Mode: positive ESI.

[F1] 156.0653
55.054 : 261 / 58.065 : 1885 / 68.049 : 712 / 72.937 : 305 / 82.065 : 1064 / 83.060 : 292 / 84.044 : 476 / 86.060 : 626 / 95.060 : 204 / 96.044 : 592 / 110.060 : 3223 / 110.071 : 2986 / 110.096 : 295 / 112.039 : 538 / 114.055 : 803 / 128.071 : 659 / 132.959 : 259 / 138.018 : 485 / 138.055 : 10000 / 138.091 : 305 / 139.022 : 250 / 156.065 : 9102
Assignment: Ion formula C7H10NO3+; adduct and structure open. Eluted at 1.1 min.
Candidates for C7H11NO4 [M+H-H2O]+, with the chance of each: 4-amino-5,6-dioxoheptanoic acid, CC(=O)C(=O)C(N)CCC(=O)O, p=19%; CC(=O)C(=O)NCCCC(=O)O (in silico), p=7%; not listed, p=74%
Assigned peaks: 58.065 C3H8N+ (C4H2O3 lost); 68.049 C4H6N+ (C3H4O3 lost); 82.065 C5H8N+ (C2H2O3 lost); 84.044 C4H6NO+ (C3H4O2 lost); 86.060 C4H8NO+ (C3H2O2 lost); 96.044 C5H6NO+ (C2H4O2 lost); 110.060 C6H8NO+ (CH2O2 lost); 112.039 C5H6NO2+ (C2H4O lost); 114.055 C5H8NO2+ (C2H2O lost); 128.071 C6H10NO2+ (CO lost); 138.055 C7H8NO2+ (H2O lost); 156.065 precursor

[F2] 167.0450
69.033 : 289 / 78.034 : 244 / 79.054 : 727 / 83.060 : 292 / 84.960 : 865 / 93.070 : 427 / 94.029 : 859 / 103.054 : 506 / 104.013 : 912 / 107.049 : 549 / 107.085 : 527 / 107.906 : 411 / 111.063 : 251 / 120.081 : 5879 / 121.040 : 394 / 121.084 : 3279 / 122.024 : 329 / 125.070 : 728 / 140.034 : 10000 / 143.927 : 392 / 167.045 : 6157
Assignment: C7H7N2O3+; most likely C7H6N2O3 as [M+H]+. No structure assigned. Class: Pyridines and derivatives. Eluted at 2.0 min.
Candidates for C7H6N2O3 [M+H]+, with the chance of each: 6-carbamoylpyridine-2-carboxylic acid, NC(=O)c1cccc(C(=O)O)n1, p=14%; 2-carbamoylpyridine-4-carboxylic acid, NC(=O)c1cc(C(=O)O)ccn1, p=5%; not listed, p=81%
Assigned peaks: 79.054 C6H7+ (CN2O3 lost); 94.029 C5H4NO+ (C2H3NO2 lost); 140.034 C6H6NO3+ (HCN lost); 167.045 precursor

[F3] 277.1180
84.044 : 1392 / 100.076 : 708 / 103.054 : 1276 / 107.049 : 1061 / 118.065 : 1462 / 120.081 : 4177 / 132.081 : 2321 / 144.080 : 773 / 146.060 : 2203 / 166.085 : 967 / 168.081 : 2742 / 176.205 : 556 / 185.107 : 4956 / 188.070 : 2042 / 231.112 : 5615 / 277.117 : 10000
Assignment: Ion formula C14H17N2O4+; adduct and structure open. Class: Carboxylic acids and derivatives. Eluted at 3.1 min.
Assigned peaks: 84.044 C4H6NO+; 100.076 C5H10NO+; 103.054 C8H7+; 107.049 C7H7O+; 118.065 C8H8N+; 120.081 C8H10N+; 132.081 C9H10N+; 144.080 C10H10N+; 146.060 C9H8NO+; 168.081 C12H10N+; 185.107 C12H13N2+ (C2H4O4 lost); 188.070 C11H10NO2+ (C3H7NO2 lost); 231.112 C13H15N2O2+ (CH2O2 lost); 277.117 precursor

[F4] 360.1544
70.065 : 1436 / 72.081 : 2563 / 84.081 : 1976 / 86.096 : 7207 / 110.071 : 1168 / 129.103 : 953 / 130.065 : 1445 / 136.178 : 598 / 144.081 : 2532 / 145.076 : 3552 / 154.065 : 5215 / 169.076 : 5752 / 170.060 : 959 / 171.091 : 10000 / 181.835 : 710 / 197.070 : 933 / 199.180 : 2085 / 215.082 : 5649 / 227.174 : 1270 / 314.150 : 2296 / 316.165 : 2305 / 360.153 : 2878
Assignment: C18H22N3O5+; most likely C18H21N3O5 as [M+H]+. No structure assigned. Eluted at 3.3 min.
Candidates for C18H21N3O5 [M+H]+, with the chance of each: CC(C)C(NC(=O)C1Cc2c([nH]c3ccccc23)C(C(=O)O)N1)C(=O)O (in silico), p=10%; not listed, p=90%
Assigned peaks: 70.065 C4H8N+; 72.081 C4H10N+; 84.081 C5H10N+; 86.096 C5H12N+; 110.071 C5H8N3+; 129.103 C6H13N2O+; 130.065 C9H8N+; 144.081 C10H10N+; 145.076 C9H9N2+; 154.065 C11H8N+; 169.076 C11H9N2+; 170.060 C11H8NO+; 171.091 C11H11N2+; 197.070 C12H9N2O+; 215.082 C12H11N2O2+; 314.150 C17H20N3O3+ (CH2O2 lost); 316.165 C17H22N3O3+ (CO2 lost); 360.153 precursor

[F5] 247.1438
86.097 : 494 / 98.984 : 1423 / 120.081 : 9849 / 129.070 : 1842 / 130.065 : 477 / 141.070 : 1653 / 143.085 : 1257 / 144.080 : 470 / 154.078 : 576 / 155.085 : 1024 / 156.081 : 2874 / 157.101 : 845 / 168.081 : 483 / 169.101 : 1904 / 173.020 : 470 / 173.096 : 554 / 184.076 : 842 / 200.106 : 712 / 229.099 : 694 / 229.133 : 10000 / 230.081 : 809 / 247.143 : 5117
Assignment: Tentative composition C14H19N2O2+. Eluted at 3.4 min.
Assigned peaks: 86.097 C5H12N+; 120.081 C8H10N+; 129.070 C10H9+; 130.065 C9H8N+; 141.070 C11H9+; 143.085 C11H11+; 144.080 C10H10N+; 155.085 C12H11+ (C2H8N2O2 lost); 156.081 C11H10N+ (C3H9NO2 lost); 157.101 C12H13+ (C2H6N2O2 lost); 168.081 C12H10N+ (C2H9NO2 lost); 169.101 C13H13+ (CH6N2O2 lost); 173.096 C12H13O+ (C2H6N2O lost); 184.076 C12H10NO+ (C2H9NO lost); 200.106 C13H14NO+ (CH5NO lost); 229.133 C14H17N2O+ (H2O lost); 247.143 precursor

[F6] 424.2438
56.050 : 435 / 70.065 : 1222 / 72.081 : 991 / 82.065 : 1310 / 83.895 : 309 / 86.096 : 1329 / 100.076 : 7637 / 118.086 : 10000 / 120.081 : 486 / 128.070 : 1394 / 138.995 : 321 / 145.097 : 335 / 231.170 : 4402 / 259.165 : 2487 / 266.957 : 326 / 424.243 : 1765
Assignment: C21H34N3O6+; most likely C21H33N3O6 as [M+H]+. No structure assigned. Eluted at 4.1 min.
Assigned peaks: 56.050 C3H6N+; 70.065 C4H8N+; 72.081 C4H10N+; 82.065 C5H8N+; 86.096 C5H12N+; 100.076 C5H10NO+; 118.086 C5H12NO2+; 120.081 C8H10N+; 128.070 C6H10NO2+; 231.170 C11H23N2O3+; 259.165 C12H23N2O4+; 424.243 precursor

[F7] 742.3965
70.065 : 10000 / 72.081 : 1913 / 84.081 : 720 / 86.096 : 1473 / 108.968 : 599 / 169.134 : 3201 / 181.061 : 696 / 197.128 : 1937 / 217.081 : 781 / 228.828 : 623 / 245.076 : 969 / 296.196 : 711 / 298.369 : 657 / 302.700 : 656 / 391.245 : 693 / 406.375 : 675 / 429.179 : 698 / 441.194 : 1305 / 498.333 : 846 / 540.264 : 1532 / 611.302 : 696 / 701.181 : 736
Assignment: C33H56N7O12+; most likely C33H55N7O12 as [M+H]+. No structure assigned. Eluted at 4.3 min.
Assigned peaks: 70.065 C4H8N+; 72.081 C4H10N+; 84.081 C5H10N+; 86.096 C5H12N+; 169.134 C9H17N2O+; 181.061 C8H9N2O3+; 197.128 C10H17N2O2+; 217.081 C8H13N2O5+; 245.076 C9H13N2O6+; 296.196 C15H26N3O3+; 391.245 C19H31N6O3+; 406.375 C20H48N5O3+; 441.194 C14H29N6O10+; 540.264 C24H38N5O9+; 611.302 C27H43N6O10+

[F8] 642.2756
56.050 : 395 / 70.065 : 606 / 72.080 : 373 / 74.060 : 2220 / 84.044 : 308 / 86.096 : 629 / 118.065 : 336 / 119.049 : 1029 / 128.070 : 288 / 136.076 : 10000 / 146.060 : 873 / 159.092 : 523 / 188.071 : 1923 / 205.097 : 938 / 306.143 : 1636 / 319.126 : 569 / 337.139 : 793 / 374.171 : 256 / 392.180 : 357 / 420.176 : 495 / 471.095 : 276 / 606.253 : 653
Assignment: C31H40N5O10+; most likely C31H39N5O10 as [M+H]+. No structure assigned. Class: Carboxylic acids and derivatives. Eluted at 4.5 min.
Candidates for C31H39N5O10 [M+H]+, with the chance of each: CC(O)C(=O)NC(C(=O)NC(Cc1ccc(O)cc1)C(=O)NC(C(=O)NC(Cc1c[nH]c2ccccc12)C(=O)O)C(C)O)C(C)O (in silico), p=21%; not listed, p=79%
Assigned peaks: 70.065 C4H8N+; 74.060 C3H8NO+; 86.096 C5H12N+; 119.049 C8H7O+; 136.076 C8H10NO+; 146.060 C9H8NO+; 159.092 C10H11N2+; 188.071 C11H10NO2+; 205.097 C11H13N2O2+; 337.139 C16H21N2O6+; 420.176 C20H26N3O7+; 606.253 C31H36N5O8+ (2 H2O lost)

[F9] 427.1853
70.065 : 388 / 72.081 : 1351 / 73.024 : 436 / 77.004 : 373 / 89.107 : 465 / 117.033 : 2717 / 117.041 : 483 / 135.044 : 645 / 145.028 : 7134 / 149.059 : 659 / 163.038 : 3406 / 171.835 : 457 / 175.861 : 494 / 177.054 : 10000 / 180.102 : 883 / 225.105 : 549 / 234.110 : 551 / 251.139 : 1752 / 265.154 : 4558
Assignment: C23H27N2O6+; most likely C23H26N2O6 as [M+H]+. No structure assigned. Class: Phenols. Eluted at 4.5 min.
Candidates for C23H26N2O6 [M+H]+, with the chance of each: COc1cc(C=CC(=O)NCCCCNC(=O)C=Cc2ccc(O)c(O)c2)ccc1O (in silico), p=20%; not listed, p=80%
Assigned peaks: 72.081 C4H10N+; 89.107 C4H13N2+; 117.033 C8H5O+; 135.044 C8H7O2+; 145.028 C9H5O2+; 149.059 C9H9O2+; 163.038 C9H7O3+; 177.054 C10H9O3+; 180.102 C10H14NO2+; 251.139 C13H19N2O3+; 265.154 C14H21N2O3+

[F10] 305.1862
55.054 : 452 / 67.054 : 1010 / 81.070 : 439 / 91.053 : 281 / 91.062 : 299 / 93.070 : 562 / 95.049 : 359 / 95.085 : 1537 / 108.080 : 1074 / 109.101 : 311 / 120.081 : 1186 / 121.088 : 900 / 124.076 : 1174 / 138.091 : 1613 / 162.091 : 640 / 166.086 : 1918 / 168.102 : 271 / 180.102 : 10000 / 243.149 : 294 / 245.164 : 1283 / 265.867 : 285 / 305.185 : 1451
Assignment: Ion formula C17H25N2O3+; adduct and structure open. Eluted at 4.6 min.
Assigned peaks: 55.054 C4H7+; 67.054 C5H7+; 81.070 C6H9+; 93.070 C7H9+; 95.085 C7H11+; 108.080 C7H10N+; 120.081 C8H10N+; 124.076 C7H10NO+; 138.091 C8H12NO+; 162.091 C10H12NO+; 166.086 C9H12NO2+; 180.102 C10H14NO2+; 245.164 C15H21N2O+ (C2H4O2 lost); 305.185 precursor

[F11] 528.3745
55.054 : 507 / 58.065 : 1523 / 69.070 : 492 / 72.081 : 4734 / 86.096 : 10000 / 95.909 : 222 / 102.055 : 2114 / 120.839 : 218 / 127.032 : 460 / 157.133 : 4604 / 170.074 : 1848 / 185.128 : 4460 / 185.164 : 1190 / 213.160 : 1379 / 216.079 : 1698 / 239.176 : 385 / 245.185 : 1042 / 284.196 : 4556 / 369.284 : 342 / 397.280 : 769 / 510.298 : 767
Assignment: C26H50N5O6+; most likely C26H49N5O6 as [M+H]+. No structure assigned. Class: Carboxylic acids and derivatives. Eluted at 4.7 min.
Assigned peaks: 55.054 C4H7+; 58.065 C3H8N+; 69.070 C5H9+; 72.081 C4H10N+; 86.096 C5H12N+; 102.055 C4H8NO2+; 157.133 C8H17N2O+; 185.128 C9H17N2O2+; 185.164 C10H21N2O+; 213.160 C11H21N2O2+; 216.079 C16H10N+; 245.185 C12H25N2O3+; 284.196 C14H26N3O3+; 397.280 C20H37N4O4+

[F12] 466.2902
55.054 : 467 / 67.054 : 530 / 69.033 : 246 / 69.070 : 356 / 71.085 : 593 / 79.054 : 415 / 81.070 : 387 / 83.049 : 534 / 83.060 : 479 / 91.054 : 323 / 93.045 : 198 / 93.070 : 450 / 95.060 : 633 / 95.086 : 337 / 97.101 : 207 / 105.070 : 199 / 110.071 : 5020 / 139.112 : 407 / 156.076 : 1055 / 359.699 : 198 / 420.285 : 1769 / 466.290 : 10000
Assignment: Tentative composition C24H40N3O6+. Eluted at 4.9 min.
Assigned peaks: 55.054 C4H7+; 67.054 C5H7+; 69.033 C4H5O+; 69.070 C5H9+; 71.085 C5H11+; 79.054 C6H7+; 81.070 C6H9+; 83.049 C5H7O+; 83.060 C4H7N2+; 91.054 C7H7+; 93.070 C7H9+; 95.060 C5H7N2+; 95.086 C7H11+; 97.101 C7H13+; 110.071 C5H8N3+; 139.112 C9H15O+; 156.076 C6H10N3O2+; 420.285 C23H38N3O4+ (CH2O2 lost); 466.290 precursor

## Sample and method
Source: Mus musculus
Acquired on: Q Exactive
This injection: extract: 70% methanol; genotype: wild type; material: feces
Project: BAAT knockout mouse metabolome
Keywords: Mouse, bile acid, BAAT
